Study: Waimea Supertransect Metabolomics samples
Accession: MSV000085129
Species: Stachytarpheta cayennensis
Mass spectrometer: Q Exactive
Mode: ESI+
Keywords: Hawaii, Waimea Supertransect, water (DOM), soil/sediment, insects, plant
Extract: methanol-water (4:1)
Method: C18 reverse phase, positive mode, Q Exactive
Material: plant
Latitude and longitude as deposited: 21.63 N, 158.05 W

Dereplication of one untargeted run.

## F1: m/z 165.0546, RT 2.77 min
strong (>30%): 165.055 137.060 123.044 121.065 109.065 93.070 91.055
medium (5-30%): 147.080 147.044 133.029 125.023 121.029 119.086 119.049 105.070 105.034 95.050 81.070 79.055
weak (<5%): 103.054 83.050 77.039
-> Composition C9H9O3+; not identified further. Estimated probability 1.00.
Fragment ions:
- m/z 79.055 C6H7+ (loss of C3H2O3)
- m/z 81.070 C6H9+ (loss of C3O3)
- m/z 83.050 C5H7O+ (loss of C4H2O2)
- m/z 91.055 C7H7+ (loss of C2H2O3)
- m/z 93.070 C7H9+ (loss of C2O3)
- m/z 95.050 C6H7O+ (loss of C3H2O2)
- m/z 103.054 C8H7+ (loss of CH2O3)
- m/z 105.034 C7H5O+ (loss of C2H4O2)
- m/z 109.065 C7H9O+ (loss of C2O2)
- m/z 119.049 C8H7O+ (loss of CH2O2)
- m/z 121.029 C7H5O2+ (loss of C2H4O)
- m/z 121.065 C8H9O+ (loss of CO2)
- m/z 123.044 C7H7O2+ (loss of C2H2O)
- m/z 125.023 C6H5O3+ (loss of C3H4)
- m/z 133.029 C8H5O2+ (loss of CH4O)
- m/z 137.060 C8H9O2+ (loss of CO)
- m/z 147.044 C9H7O2+ (loss of H2O)
- m/z 165.055 C9H9O3+ precursor

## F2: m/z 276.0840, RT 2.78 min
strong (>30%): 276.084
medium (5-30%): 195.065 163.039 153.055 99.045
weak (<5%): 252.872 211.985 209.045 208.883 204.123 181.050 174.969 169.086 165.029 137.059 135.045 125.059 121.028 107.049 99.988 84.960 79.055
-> Composition C12H15NNaO5+; not identified further. This ion alone may not settle the call. Estimated probability 0.95.
Fragment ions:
- m/z 79.055 C6H7+ (loss of C6H8NNaO5)
- m/z 99.045 C5H7O2+ (loss of C7H8NNaO3)
- m/z 107.049 C7H7O+ (loss of C5H8NNaO4)
- m/z 121.028 C7H5O2+ (loss of C5H10NNaO3)
- m/z 125.059 C7H9O2+ (loss of C5H6NNaO3)
- m/z 135.045 C8H7O2+ (loss of C4H8NNaO3)
- m/z 137.059 C8H9O2+ (loss of C4H6NNaO3)
- m/z 153.055 C8H9O3+ (loss of C4H6NNaO2)
- m/z 163.039 C9H7O3+ (loss of C3H8NNaO2)
- m/z 169.086 C9H13O3+ (loss of C3H2NNaO2)
- m/z 181.050 C9H9O4+ (loss of C3H6NNaO)
- m/z 195.065 C10H11O4+ (loss of C2H4NNaO)
- m/z 209.045 C10H9O5+ (loss of C2H6NNa)
- m/z 276.084 C12H15NNaO5+ precursor

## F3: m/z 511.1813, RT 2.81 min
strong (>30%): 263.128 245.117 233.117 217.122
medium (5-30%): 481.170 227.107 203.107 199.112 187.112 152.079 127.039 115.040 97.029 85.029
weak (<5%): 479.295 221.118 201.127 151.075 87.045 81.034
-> Likely formula C24H30O12 ([M+H]+, ion C24H31O12+). Estimated probability 0.80.
Fragment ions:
- m/z 81.034 C5H5O+
- m/z 85.029 C4H5O2+
- m/z 87.045 C4H7O2+
- m/z 97.029 C5H5O2+
- m/z 115.040 C5H7O3+
- m/z 127.039 C6H7O3+
- m/z 151.075 C9H11O2+
- m/z 187.112 C13H15O+
- m/z 199.112 C14H15O+
- m/z 201.127 C14H17O+
- m/z 203.107 C13H15O2+
- m/z 217.122 C14H17O2+
- m/z 221.118 C13H17O3+
- m/z 227.107 C15H15O2+
- m/z 233.117 C14H17O3+
- m/z 245.117 C15H17O3+
- m/z 263.128 C15H19O4+

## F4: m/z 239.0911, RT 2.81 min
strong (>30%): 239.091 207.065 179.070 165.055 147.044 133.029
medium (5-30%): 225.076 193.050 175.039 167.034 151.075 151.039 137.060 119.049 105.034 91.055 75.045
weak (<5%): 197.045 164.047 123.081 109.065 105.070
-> Composition C12H15O5+; not identified further. Estimated probability 1.00.
Fragment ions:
- m/z 75.045 C3H7O2+ (loss of C9H8O3)
- m/z 91.055 C7H7+ (loss of C5H8O5)
- m/z 105.034 C7H5O+ (loss of C5H10O4)
- m/z 119.049 C8H7O+ (loss of C4H8O4)
- m/z 133.029 C8H5O2+ (loss of C4H10O3)
- m/z 137.060 C8H9O2+ (loss of C4H6O3)
- m/z 147.044 C9H7O2+ (loss of C3H8O3)
- m/z 151.039 C8H7O3+ (loss of C4H8O2)
- m/z 151.075 C9H11O2+ (loss of C3H4O3)
- m/z 165.055 C9H9O3+ (loss of C3H6O2)
- m/z 167.034 C8H7O4+ (loss of C4H8O)
- m/z 175.039 C10H7O3+ (loss of C2H8O2)
- m/z 179.070 C10H11O3+ (loss of C2H4O2)
- m/z 193.050 C10H9O4+ (loss of C2H6O)
- m/z 197.045 C9H9O5+ (loss of C3H6)
- m/z 207.065 C11H11O4+ (loss of CH4O)
- m/z 225.076 C11H13O5+ (loss of CH2)
- m/z 239.091 C12H15O5+ precursor

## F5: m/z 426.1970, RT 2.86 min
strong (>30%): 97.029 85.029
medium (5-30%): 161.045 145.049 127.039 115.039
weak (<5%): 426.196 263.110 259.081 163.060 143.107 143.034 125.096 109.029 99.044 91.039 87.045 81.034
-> Likely formula C17H28O11 ([M+NH4]+, ion C17H32NO11+). Estimated probability 0.97.
Fragment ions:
- m/z 85.029 C4H5O2+
- m/z 97.029 C5H5O2+
- m/z 115.039 C5H7O3+
- m/z 127.039 C6H7O3+
- m/z 145.049 C6H9O4+
- m/z 161.045 C6H9O5+
- m/z 426.196 C17H32NO11+ precursor

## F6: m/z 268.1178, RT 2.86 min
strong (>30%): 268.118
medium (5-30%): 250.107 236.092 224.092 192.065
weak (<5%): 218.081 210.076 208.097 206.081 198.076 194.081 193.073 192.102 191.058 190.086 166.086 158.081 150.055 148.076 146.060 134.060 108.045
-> Composition C13H18NO5+; not identified further. Estimated probability 1.00.
Fragment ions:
- m/z 108.045 C6H6NO+ (loss of C7H12O4)
- m/z 134.060 C8H8NO+ (loss of C5H10O4)
- m/z 146.060 C9H8NO+ (loss of C4H10O4)
- m/z 148.076 C9H10NO+ (loss of C4H8O4)
- m/z 150.055 C8H8NO2+ (loss of C5H10O3)
- m/z 158.081 C7H12NO3+ (loss of C6H6O2)
- m/z 166.086 C9H12NO2+ (loss of C4H6O3)
- m/z 190.086 C11H12NO2+ (loss of C2H6O3)
- m/z 192.065 C10H10NO3+ (loss of C3H8O2)
- m/z 192.102 C11H14NO2+ (loss of C2H4O3)
- m/z 194.081 C10H12NO3+ (loss of C3H6O2)
- m/z 198.076 C9H12NO4+ (loss of C4H6O)
- m/z 206.081 C11H12NO3+ (loss of C2H6O2)
- m/z 208.097 C11H14NO3+ (loss of C2H4O2)
- m/z 210.076 C10H12NO4+ (loss of C3H6O)
- m/z 218.081 C12H12NO3+ (loss of CH6O2)
- m/z 224.092 C11H14NO4+ (loss of C2H4O)
- m/z 236.092 C12H14NO4+ (loss of CH4O)
- m/z 250.107 C13H16NO4+ (loss of H2O)
- m/z 268.118 C13H18NO5+ precursor

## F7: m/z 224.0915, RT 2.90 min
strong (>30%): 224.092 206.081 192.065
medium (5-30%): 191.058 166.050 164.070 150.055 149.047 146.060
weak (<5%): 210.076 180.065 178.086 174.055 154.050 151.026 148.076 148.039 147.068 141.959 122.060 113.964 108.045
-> Composition C11H14NO4+; not identified further. Estimated probability 0.99.
Fragment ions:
- m/z 108.045 C6H6NO+ (loss of C5H8O3)
- m/z 122.060 C7H8NO+ (loss of C4H6O3)
- m/z 146.060 C9H8NO+ (loss of C2H6O3)
- m/z 148.039 C8H6NO2+ (loss of C3H8O2)
- m/z 148.076 C9H10NO+ (loss of C2H4O3)
- m/z 149.047 C8H7NO2+•
- m/z 150.055 C8H8NO2+ (loss of C3H6O2)
- m/z 154.050 C7H8NO3+ (loss of C4H6O)
- m/z 164.070 C9H10NO2+ (loss of C2H4O2)
- m/z 166.050 C8H8NO3+ (loss of C3H6O)
- m/z 174.055 C10H8NO2+ (loss of CH6O2)
- m/z 178.086 C10H12NO2+ (loss of CH2O2)
- m/z 180.065 C9H10NO3+ (loss of C2H4O)
- m/z 191.058 C10H9NO3+•
- m/z 192.065 C10H10NO3+ (loss of CH4O)
- m/z 206.081 C11H12NO3+ (loss of H2O)
- m/z 210.076 C10H12NO4+ (loss of CH2)
- m/z 224.092 C11H14NO4+ precursor

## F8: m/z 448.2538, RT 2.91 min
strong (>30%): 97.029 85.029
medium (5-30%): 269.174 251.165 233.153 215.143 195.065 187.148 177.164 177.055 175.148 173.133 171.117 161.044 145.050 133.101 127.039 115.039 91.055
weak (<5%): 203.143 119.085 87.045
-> Likely formula C21H34O9 ([M+NH4]+, ion C21H38NO9+). Estimated probability 0.99.
Fragment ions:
- m/z 85.029 C4H5O2+
- m/z 91.055 C7H7+
- m/z 97.029 C5H5O2+
- m/z 115.039 C5H7O3+
- m/z 119.085 C9H11+
- m/z 127.039 C6H7O3+
- m/z 133.101 C10H13+
- m/z 145.050 C6H9O4+
- m/z 161.044 C6H9O5+
- m/z 171.117 C13H15+
- m/z 173.133 C13H17+
- m/z 175.148 C13H19+
- m/z 177.055 C10H9O3+
- m/z 177.164 C13H21+
- m/z 187.148 C14H19+
- m/z 195.065 C10H11O4+
- m/z 215.143 C15H19O+
- m/z 233.153 C15H21O2+
- m/z 251.165 C15H23O3+ (loss of C6H15NO6)
- m/z 269.174 C15H25O4+ (loss of C6H13NO5)

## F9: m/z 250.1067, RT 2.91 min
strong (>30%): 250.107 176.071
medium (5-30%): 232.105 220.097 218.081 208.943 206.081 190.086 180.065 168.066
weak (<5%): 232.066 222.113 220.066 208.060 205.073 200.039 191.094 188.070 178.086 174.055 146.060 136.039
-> Composition C13H16NO4+; not identified further. Estimated probability 0.99.
Fragment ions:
- m/z 136.039 C7H6NO2+ (loss of C6H10O2)
- m/z 146.060 C9H8NO+ (loss of C4H8O3)
- m/z 168.066 C8H10NO3+ (loss of C5H6O)
- m/z 174.055 C10H8NO2+ (loss of C3H8O2)
- m/z 176.071 C10H10NO2+ (loss of C3H6O2)
- m/z 178.086 C10H12NO2+ (loss of C3H4O2)
- m/z 180.065 C9H10NO3+ (loss of C4H6O)
- m/z 190.086 C11H12NO2+ (loss of C2H4O2)
- m/z 191.094 C11H13NO2+•
- m/z 206.081 C11H12NO3+ (loss of C2H4O)
- m/z 208.060 C10H10NO4+ (loss of C3H6)
- m/z 218.081 C12H12NO3+ (loss of CH4O)
- m/z 220.097 C12H14NO3+ (loss of CH2O)
- m/z 222.113 C12H16NO3+ (loss of CO)
- m/z 250.107 C13H16NO4+ precursor

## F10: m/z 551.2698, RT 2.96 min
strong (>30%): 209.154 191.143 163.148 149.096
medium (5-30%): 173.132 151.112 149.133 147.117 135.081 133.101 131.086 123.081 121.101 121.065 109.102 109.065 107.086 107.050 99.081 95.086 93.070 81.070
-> Composition C25H43O13+; not identified further. Estimated probability 1.00.
Fragment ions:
- m/z 81.070 C6H9+
- m/z 93.070 C7H9+
- m/z 95.086 C7H11+
- m/z 99.081 C6H11O+
- m/z 107.050 C7H7O+
- m/z 107.086 C8H11+
- m/z 109.065 C7H9O+
- m/z 109.102 C8H13+
- m/z 121.065 C8H9O+
- m/z 121.101 C9H13+
- m/z 123.081 C8H11O+
- m/z 131.086 C10H11+
- m/z 133.101 C10H13+
- m/z 135.081 C9H11O+
- m/z 147.117 C11H15+
- m/z 149.096 C10H13O+
- m/z 149.133 C11H17+
- m/z 151.112 C10H15O+
- m/z 163.148 C12H19+
- m/z 173.132 C13H17+
- m/z 191.143 C13H19O+
- m/z 209.154 C13H21O2+

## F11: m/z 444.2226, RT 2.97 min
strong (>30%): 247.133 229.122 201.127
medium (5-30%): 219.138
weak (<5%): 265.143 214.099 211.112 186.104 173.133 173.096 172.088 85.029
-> Likely formula C21H30O9 ([M+NH4]+, ion C21H34NO9+). Estimated probability 0.99.
Fragment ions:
- m/z 201.127 C14H17O+
- m/z 219.138 C14H19O2+
- m/z 229.122 C15H17O2+
- m/z 247.133 C15H19O3+ (loss of C6H15NO6)

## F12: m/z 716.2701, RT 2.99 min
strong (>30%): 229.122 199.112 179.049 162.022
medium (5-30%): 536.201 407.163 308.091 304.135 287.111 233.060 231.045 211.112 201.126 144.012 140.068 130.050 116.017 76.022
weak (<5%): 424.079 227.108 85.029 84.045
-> Not annotated.

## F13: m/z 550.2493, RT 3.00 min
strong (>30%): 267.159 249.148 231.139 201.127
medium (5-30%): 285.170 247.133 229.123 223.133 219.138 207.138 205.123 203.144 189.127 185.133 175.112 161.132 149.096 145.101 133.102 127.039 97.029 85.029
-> Likely formula C24H36O13 ([M+NH4]+, ion C24H40NO13+). Estimated probability 0.97.
Fragment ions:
- m/z 85.029 C4H5O2+
- m/z 97.029 C5H5O2+
- m/z 127.039 C6H7O3+
- m/z 133.102 C10H13+
- m/z 145.101 C11H13+
- m/z 149.096 C10H13O+
- m/z 161.132 C12H17+
- m/z 175.112 C12H15O+
- m/z 185.133 C14H17+
- m/z 189.127 C13H17O+
- m/z 201.127 C14H17O+
- m/z 203.144 C14H19O+
- m/z 205.123 C13H17O2+
- m/z 207.138 C13H19O2+
- m/z 219.138 C14H19O2+
- m/z 223.133 C13H19O3+
- m/z 229.123 C15H17O2+
- m/z 231.139 C15H19O2+
- m/z 247.133 C15H19O3+
- m/z 249.148 C15H21O3+
- m/z 267.159 C15H23O4+
- m/z 285.170 C15H25O5+

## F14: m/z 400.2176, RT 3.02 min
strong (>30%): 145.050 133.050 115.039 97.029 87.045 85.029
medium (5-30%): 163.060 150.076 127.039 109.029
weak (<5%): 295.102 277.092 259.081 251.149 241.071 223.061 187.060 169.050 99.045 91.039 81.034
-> Likely formula C16H30O10 ([M+NH4]+, ion C16H34NO10+). Estimated probability 0.99.
Fragment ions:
- m/z 85.029 C4H5O2+
- m/z 87.045 C4H7O2+
- m/z 97.029 C5H5O2+
- m/z 99.045 C5H7O2+
- m/z 109.029 C6H5O2+
- m/z 115.039 C5H7O3+
- m/z 127.039 C6H7O3+
- m/z 133.050 C5H9O4+
- m/z 145.050 C6H9O4+
- m/z 150.076 C5H12NO4+
- m/z 163.060 C6H11O5+
Candidates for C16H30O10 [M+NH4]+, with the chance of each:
- 13% CC(C)CCOC1OC(COC2OCC(O)C(O)C2O)C(O)C(O)C1O
- 7% CCCCCOC1OC(COC2OCC(O)C(O)C2O)C(O)C(O)C1O (in silico)
- 80% none of these

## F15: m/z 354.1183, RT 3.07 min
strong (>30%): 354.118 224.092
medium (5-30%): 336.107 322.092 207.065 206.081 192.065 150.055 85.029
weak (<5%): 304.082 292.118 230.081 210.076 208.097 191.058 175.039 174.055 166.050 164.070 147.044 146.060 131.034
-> Composition C16H20NO8+; not identified further. Estimated probability 1.00.
Fragment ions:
- m/z 85.029 C4H5O2+
- m/z 131.034 C5H7O4+
- m/z 146.060 C9H8NO+
- m/z 150.055 C8H8NO2+
- m/z 164.070 C9H10NO2+ (loss of C7H10O6)
- m/z 166.050 C8H8NO3+ (loss of C8H12O5)
- m/z 174.055 C10H8NO2+ (loss of C6H12O6)
- m/z 175.039 C10H7O3+ (loss of C6H13NO5)
- m/z 192.065 C10H10NO3+ (loss of C6H10O5)
- m/z 206.081 C11H12NO3+ (loss of C5H8O5)
- m/z 207.065 C11H11O4+ (loss of C5H9NO4)
- m/z 224.092 C11H14NO4+ (loss of C5H6O4)
- m/z 292.118 C15H18NO5+ (loss of CH2O3)
- m/z 304.082 C15H14NO6+ (loss of CH6O2)
- m/z 354.118 C16H20NO8+ precursor

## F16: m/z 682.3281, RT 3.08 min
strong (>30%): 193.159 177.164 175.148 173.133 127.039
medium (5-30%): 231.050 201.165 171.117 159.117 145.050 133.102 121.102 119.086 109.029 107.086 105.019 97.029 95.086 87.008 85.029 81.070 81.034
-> Ion formula probably C30H52NO16+. Estimated probability 0.70.
Fragment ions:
- m/z 81.034 C5H5O+
- m/z 81.070 C6H9+
- m/z 85.029 C4H5O2+
- m/z 87.008 C3H3O3+
- m/z 95.086 C7H11+
- m/z 97.029 C5H5O2+
- m/z 105.019 C3H5O4+
- m/z 107.086 C8H11+
- m/z 109.029 C6H5O2+
- m/z 119.086 C9H11+
- m/z 121.102 C9H13+
- m/z 127.039 C6H7O3+
- m/z 133.102 C10H13+
- m/z 145.050 C6H9O4+
- m/z 159.117 C12H15+
- m/z 171.117 C13H15+
- m/z 173.133 C13H17+
- m/z 175.148 C13H19+
- m/z 177.164 C13H21+
- m/z 193.159 C13H21O+
- m/z 201.165 C15H21+
- m/z 231.050 C9H11O7+

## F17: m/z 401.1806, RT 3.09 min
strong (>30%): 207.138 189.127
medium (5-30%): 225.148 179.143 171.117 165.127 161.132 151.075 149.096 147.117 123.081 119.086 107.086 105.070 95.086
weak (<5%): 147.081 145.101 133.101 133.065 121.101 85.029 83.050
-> Likely formula C19H28O9 ([M+H]+, ion C19H29O9+). Estimated probability 0.72.
Fragment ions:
- m/z 83.050 C5H7O+
- m/z 95.086 C7H11+
- m/z 105.070 C8H9+
- m/z 107.086 C8H11+
- m/z 119.086 C9H11+
- m/z 121.101 C9H13+
- m/z 123.081 C8H11O+
- m/z 133.065 C9H9O+
- m/z 145.101 C11H13+
- m/z 147.117 C11H15+
- m/z 149.096 C10H13O+
- m/z 151.075 C9H11O2+
- m/z 161.132 C12H17+
- m/z 165.127 C11H17O+
- m/z 171.117 C13H15+
- m/z 179.143 C12H19O+
- m/z 189.127 C13H17O+
- m/z 207.138 C13H19O2+ (loss of C6H10O7)
- m/z 225.148 C13H21O3+ (loss of C6H8O6)

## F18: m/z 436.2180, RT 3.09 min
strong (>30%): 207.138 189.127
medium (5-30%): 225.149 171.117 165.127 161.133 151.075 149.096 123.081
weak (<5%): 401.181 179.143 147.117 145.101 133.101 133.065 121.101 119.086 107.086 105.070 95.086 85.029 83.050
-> Likely formula C19H30O10 ([M+NH4]+, ion C19H34NO10+). Estimated probability 0.98.
Fragment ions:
- m/z 107.086 C8H11+
- m/z 123.081 C8H11O+
- m/z 149.096 C10H13O+
- m/z 151.075 C9H11O2+
- m/z 161.133 C12H17+
- m/z 165.127 C11H17O+
- m/z 171.117 C13H15+
- m/z 179.143 C12H19O+
- m/z 189.127 C13H17O+
- m/z 207.138 C13H19O2+
- m/z 225.149 C13H21O3+

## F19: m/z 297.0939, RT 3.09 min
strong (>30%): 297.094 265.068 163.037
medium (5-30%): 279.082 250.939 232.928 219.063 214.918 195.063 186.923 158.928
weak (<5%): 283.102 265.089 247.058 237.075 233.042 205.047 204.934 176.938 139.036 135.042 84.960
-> Likely formula C12H18O7 ([M+Na]+, ion C12H18NaO7+). Estimated probability 0.98.
Fragment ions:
- m/z 135.042 C6H8NaO2+ (loss of C6H10O5)
- m/z 163.037 C7H8NaO3+ (loss of C5H10O4)
- m/z 195.063 C8H12NaO4+ (loss of C4H6O3)
- m/z 205.047 C9H10NaO4+ (loss of C3H8O3)
- m/z 219.063 C10H12NaO4+ (loss of C2H6O3)
- m/z 265.068 C11H14NaO6+ (loss of CH4O)
- m/z 297.094 C12H18NaO7+ precursor

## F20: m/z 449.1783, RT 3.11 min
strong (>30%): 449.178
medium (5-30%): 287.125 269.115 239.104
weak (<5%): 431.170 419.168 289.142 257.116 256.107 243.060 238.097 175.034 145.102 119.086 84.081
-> Likely formula C21H30O9 ([M+Na]+, ion C21H30NaO9+). Estimated probability 0.98.
Fragment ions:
- m/z 239.104 C14H16NaO2+
- m/z 269.115 C15H18NaO3+ (loss of C6H12O6)
- m/z 287.125 C15H20NaO4+ (loss of C6H10O5)
- m/z 419.168 C20H28NaO8+ (loss of CH2O)
- m/z 431.170 C21H28NaO8+ (loss of H2O)
- m/z 449.178 C21H30NaO9+ precursor
